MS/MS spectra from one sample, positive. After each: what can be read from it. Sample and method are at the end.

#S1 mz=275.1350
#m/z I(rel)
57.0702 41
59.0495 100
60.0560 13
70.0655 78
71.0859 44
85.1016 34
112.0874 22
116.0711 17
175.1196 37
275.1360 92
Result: Ion C10H19N4O5+, likely [M+H]+ of C10H18N4O5; structure open. Class: Carboxylic acids and derivatives. (p = 1.00). RT = 375 s Energy setting: 35.
Peak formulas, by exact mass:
275.1360 precursor
175.1196 C6H15N4O2+
116.0711 C5H10NO2+
112.0874 C5H10N3+
85.1016 C6H13+
71.0859 C5H11+
70.0655 C4H8N+
59.0495 C3H7O+
57.0702 C4H9+

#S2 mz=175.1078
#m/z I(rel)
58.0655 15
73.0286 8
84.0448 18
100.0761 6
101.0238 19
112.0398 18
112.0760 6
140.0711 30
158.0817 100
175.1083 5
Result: Ion C7H15N2O3+, likely [M+H]+ of C7H14N2O3; structure open. (p = 0.99). RT = 390 s Energy setting: 35.
Peak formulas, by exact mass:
175.1083 precursor
158.0817 C7H12NO3+ loss of NH3
140.0711 C7H10NO2+ loss of H2O + NH3
112.0760 C6H10NO+ loss of CH5NO2
112.0398 C5H6NO2+ loss of C2H9NO
101.0238 C4H5O3+ loss of C3H10N2
100.0761 C5H10NO+ loss of C2H5NO2
84.0448 C4H6NO+ loss of C3H9NO2
73.0286 C3H5O2+
58.0655 C3H8N+

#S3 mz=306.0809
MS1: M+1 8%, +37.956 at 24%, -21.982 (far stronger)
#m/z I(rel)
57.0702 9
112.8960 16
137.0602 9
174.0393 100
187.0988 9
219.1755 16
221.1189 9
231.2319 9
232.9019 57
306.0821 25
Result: Ion C10H13N5NaO5+, likely [M+Na]+ of C10H13N5O5; structure open. (p = 0.93). RT = 285 s Energy setting: 35.
Peak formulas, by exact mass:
306.0821 precursor
174.0393 C5H5N5NaO+
57.0702 C4H9+
Ranked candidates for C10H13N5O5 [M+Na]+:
Guanosine, Nc1nc2c(ncn2C2OC(CO)C(O)C2O)c(=O)[nH]1: 25%
9-pentofuranosyl-9H-purin-6-amine 1-oxide, N=c1c2ncn(C3OC(CO)C(O)C3O)c2ncn1O: 4%
Crotonoside, Nc1nc(O)nc2c1ncn2C1OC(CO)C(O)C1O: 3%
none of these: 68%

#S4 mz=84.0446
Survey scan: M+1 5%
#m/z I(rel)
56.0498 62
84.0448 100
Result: Composition C4H6NO+; not identified further. May be an in-source fragment. (p = 0.97). RT = 366 s Energy setting: 35.
Peak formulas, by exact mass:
84.0448 precursor
56.0498 C3H6N+ loss of CO

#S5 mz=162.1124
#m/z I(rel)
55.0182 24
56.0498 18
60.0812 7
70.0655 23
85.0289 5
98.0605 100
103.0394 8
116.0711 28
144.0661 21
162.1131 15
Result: Composition C7H16NO3+; not identified further. (p = 1.00). RT = 372 s Energy setting: 35.
Peak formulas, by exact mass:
162.1131 precursor
116.0711 C5H10NO2+ loss of C2H6O
103.0394 C4H7O3+ loss of C3H9N
98.0605 C5H8NO+ loss of C2H8O2
85.0289 C4H5O2+ loss of C3H11NO
70.0655 C4H8N+ loss of C3H8O3
60.0812 C3H10N+
56.0498 C3H6N+
55.0182 C3H3O+

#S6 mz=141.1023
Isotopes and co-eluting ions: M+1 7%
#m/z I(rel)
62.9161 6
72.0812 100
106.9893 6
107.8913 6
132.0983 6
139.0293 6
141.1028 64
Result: Composition C7H13N2O+; not identified further. (p = 0.95). RT = 315 s Energy setting: 35.
Peak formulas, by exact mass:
141.1028 precursor
72.0812 C4H10N+ loss of C3H3NO

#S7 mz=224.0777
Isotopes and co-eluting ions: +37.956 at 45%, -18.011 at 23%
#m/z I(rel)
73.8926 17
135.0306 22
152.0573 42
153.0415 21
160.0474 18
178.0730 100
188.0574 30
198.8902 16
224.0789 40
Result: Ion C8H10N5O3+, likely [M+H]+ of C8H9N5O3; structure open. Class: Imidazopyrimidines. (p = 0.95). RT = 216 s Energy setting: 35.
Peak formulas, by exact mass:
224.0789 precursor
188.0574 C8H6N5O+ loss of 2 H2O
178.0730 C7H8N5O+ loss of CH2O2
153.0415 C5H5N4O2+ loss of C3H5NO
152.0573 C5H6N5O+ loss of C3H4O2
135.0306 C5H3N4O+ loss of C3H7NO2
Ranked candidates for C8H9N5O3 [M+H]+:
CC(O)C(=O)Nc1nc2nc[nH]c2c(=O)[nH]1 (in silico): 9%
N2-Carboxyethyl-guanine, O=C(O)CCNc1nc2nc[nH]c2c(=O)[nH]1: 6%
none of these: 85%

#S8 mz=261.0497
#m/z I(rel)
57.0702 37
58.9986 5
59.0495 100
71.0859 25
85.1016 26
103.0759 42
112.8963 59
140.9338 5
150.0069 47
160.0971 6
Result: Composition C8H10KN6O2+; not identified further. This ion alone may not settle the call. (p = 0.96). RT = 186 s Energy setting: 35.
Peak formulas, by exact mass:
150.0069 C4H5KN3O+
59.0495 C3H7O+
57.0702 C4H9+

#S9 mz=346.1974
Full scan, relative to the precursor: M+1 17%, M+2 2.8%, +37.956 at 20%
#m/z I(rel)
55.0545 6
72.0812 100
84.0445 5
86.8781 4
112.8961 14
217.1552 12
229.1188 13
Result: Ion C15H28N3O6+, likely [M+H]+ of C15H27N3O6; structure open. Class: Carboxylic acids and derivatives. (p = 0.97). RT = 338 s Energy setting: 35.
Peak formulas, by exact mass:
229.1188 C10H17N2O4+
217.1552 C10H21N2O3+
84.0445 C4H6NO+
72.0812 C4H10N+
55.0545 C4H7+

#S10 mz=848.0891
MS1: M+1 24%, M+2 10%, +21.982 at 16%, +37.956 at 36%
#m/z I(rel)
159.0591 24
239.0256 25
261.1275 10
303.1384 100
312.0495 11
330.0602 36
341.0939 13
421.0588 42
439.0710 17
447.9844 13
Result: [M+K]+ of C23H38N7O17P3S: Acetyl-CoA, CC(=O)SCCNC(=O)CCNC(=O)C(O)C(C)(C)COP(=O)(O)OP(=O)(O)OCC1OC(n2cnc3c(N)ncnc32)C(O)C1OP(=O)(O)O, or an isomer much like it. Class: Fatty Acyls. (p = 0.97). RT = 359 s Energy setting: 35.
Peak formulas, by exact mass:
159.0591 C6H11N2OS+
Ranked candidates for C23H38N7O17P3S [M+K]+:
Acetyl-CoA, CC(=O)SCCNC(=O)CCNC(=O)C(O)C(C)(C)COP(=O)(O)OP(=O)(O)OCC1OC(n2cnc3c(N)ncnc32)C(O)C1OP(=O)(O)O: 42%
none of these: 58%

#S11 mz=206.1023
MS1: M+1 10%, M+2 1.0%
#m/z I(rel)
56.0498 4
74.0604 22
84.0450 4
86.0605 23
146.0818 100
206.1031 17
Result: Ion C8H16NO5+, likely [M+H]+ of C8H15NO5; structure open. Class: Carboxylic acids and derivatives. (p = 0.92). RT = 363 s Energy setting: 35.
Peak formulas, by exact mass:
206.1031 precursor
146.0818 C6H12NO3+ loss of C2H4O2
86.0605 C4H8NO+
84.0450 C4H6NO+
74.0604 C3H8NO+
56.0498 C3H6N+
Ranked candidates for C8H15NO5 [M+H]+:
3-[2-carboxyethyl(2-hydroxyethyl)amino]propanoic acid, O=C(O)CCN(CCO)CCC(=O)O: 13%
COC(=O)CN(CCO)CC(=O)OC: 4%
none of these: 83%

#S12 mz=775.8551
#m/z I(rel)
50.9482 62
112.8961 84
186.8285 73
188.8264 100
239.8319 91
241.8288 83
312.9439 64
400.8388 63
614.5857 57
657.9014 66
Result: Unassigned. RT = 266 s Energy setting: 35.

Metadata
Organism or sample type: Vibrio cholerae
MS platform: Thermo Fusion Orbitrap
This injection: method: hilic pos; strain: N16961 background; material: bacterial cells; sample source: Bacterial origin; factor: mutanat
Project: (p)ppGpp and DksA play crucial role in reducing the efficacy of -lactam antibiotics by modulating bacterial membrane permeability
